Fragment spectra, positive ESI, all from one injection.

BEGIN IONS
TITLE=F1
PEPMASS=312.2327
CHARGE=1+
55.0538 5 C4H7+
93.0569 2
103.0560 1
116.0493 2
116.0612 1
118.0633 1
120.0450 3 C7H6NO+
130.0656 14 C9H8N+
131.0723 2
142.0663 2
144.0451 4 C9H6NO+
145.0520 3
146.0600 2
158.0596 7 C10H8NO+
159.0682 75 C10H9NO+•
160.0734 9
168.0808 1
172.0761 70 C11H10NO+
173.0803 5
183.0671 4
184.0763 6 C12H10NO+
185.0785 1
186.0907 6 C12H12NO+
196.0764 1
198.0918 6 C13H12NO+
200.1059 3
212.1090 1
312.2328 100 precursor
END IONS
C21H30NO+; most likely C21H29NO as [M+H]+. No structure assigned. Class: Quinolines and derivatives. tR 16.5 min.
Possible structures for C21H29NO [M+H]+ (probability): 2-(3'-(2'-hexylcyclopropyl)propyl)-4-hydroxyquinoline, CCCCCCC1CC1CCCc1cc(=O)c2ccccc2[nH]1 (8%) | CCCCCCCCCC=CCc1cc(=O)c2ccccc2[nH]1 (in silico) (7%) | other (85%)

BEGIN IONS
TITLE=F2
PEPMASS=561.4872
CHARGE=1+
55.0540 8 C4H7+
57.0701 3 C4H9+
67.0540 19 C5H7+
69.0694 9 C5H9+
71.0852 2 C5H11+
79.0540 2 C6H7+
81.0698 22 C6H9+
83.0479 4
83.0855 6 C6H11+
93.0708 4 C7H9+
95.0861 19 C7H11+
97.1004 3 C7H13+
107.0861 4 C8H11+
109.1010 11 C8H13+
123.1166 6 C9H15+
135.1160 2 C10H15+
137.1324 5 C10H17+
147.1156 2
193.1945 2 C14H25+
207.2121 3
221.2280 2
293.2496 3
307.2628 3 C20H35O2+
377.3430 3 C25H45O2+
391.3570 6 C26H47O2+
543.4771 7 C36H63O3+
544.4808 3
561.4861 100 precursor
END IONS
Ion formula C36H65O4+; adduct and structure open. tR 16.5 min.
Possible structures for C36H66O5 [M+H-H2O]+ (probability): CCCCCCC(O)CC=CCCCCCCCC(=O)OC(=O)CCCCCCCC=CCC(O)CCCCCC (4%) | CCCCCC=CCC(CCCCCCCCC(=O)O)OC(CC=CCCCCC)CCCCCCCCC(=O)O (4%) | CCCCCCC(CC=CCCCCCCCC(=O)O)OC(CC=CCCCCCCCC(=O)O)CCCCCC (4%) | CCCCCCC(O)CC=CCCCCCCCC(=O)OC(CC=CCCCCCCCC(=O)O)CCCCCC (3%) | other (85%)

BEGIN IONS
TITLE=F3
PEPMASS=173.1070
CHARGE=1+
55.0549 8 C4H7+
68.0486 7 C4H6N+
76.0075 12
77.0387 19 C6H5+
84.0799 7 C5H10N+
86.0955 10
91.0537 5 C7H7+
103.0553 4 C8H7+
111.0823 7
117.0589 4
118.0668 5
130.0653 15 C9H8N+
131.0620 7
144.0680 21 C9H8N2+•
146.0756 8
173.1080 100 precursor
END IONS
Ion formula C11H13N2+; adduct and structure open. tR 16.5 min.

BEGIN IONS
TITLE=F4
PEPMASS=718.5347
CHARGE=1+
55.0544 6 C4H7+
57.0704 11 C4H9+
67.0541 5 C5H7+
69.0689 14
70.0730 4
79.0530 5
81.0698 9 C6H9+
83.0856 11 C6H11+
85.1020 4 C6H13+
93.0684 4
95.0853 15 C7H11+
97.1002 4
98.1033 6
109.1010 7 C8H13+
152.1510 6
165.0884 5
174.1274 4 C12H16N+
239.2404 4
265.2555 7
282.2756 7
425.2549 4
562.6990 5
577.4816 4 C36H65O5+
577.5192 100 C37H69O4+
578.5210 43
579.5198 8
623.2665 4
639.7867 5
END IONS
PE 34:1, C39H76NO8P, [M+H]+; phosphatidylethanolamine by its class-specific fragments. tR 16.5 min.

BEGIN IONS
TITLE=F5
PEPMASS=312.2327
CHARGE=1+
55.0544 2
69.0705 1
72.0792 2
92.0494 1
104.0601 2
105.0338 2
115.0550 1
116.0493 2
120.0464 4
130.0650 19 C9H8N+
143.0724 2
144.0435 4
145.0521 4
158.0602 9 C10H8NO+
159.0681 76 C10H9NO+•
160.0713 6
161.0806 2
172.0760 70 C11H10NO+
173.0803 4
183.0666 3
184.0766 7 C12H10NO+
185.0823 2
186.0927 6
197.0829 2
198.0917 4 C13H12NO+
200.1073 3 C13H14NO+
228.1406 3
312.2327 100 precursor
END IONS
C21H30NO+; most likely C21H29NO as [M+H]+. No structure assigned. Class: Quinolines and derivatives. tR 16.5 min.
Possible structures for C21H29NO [M+H]+ (probability): 2-(3'-(2'-hexylcyclopropyl)propyl)-4-hydroxyquinoline, CCCCCCC1CC1CCCc1cc(=O)c2ccccc2[nH]1 (8%) | CCCCCCCCCC=CCc1cc(=O)c2ccccc2[nH]1 (in silico) (7%) | other (85%)

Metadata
Species: Pseudomonas aeruginosa
Instrument: timsTOF Pro
Time: grown to OD600 about 2
Material: bacterial cell pellet
Strain: isolate F2059
Medium: LB medium
Method: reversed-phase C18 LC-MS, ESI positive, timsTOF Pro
Extract: methanol
Dataset: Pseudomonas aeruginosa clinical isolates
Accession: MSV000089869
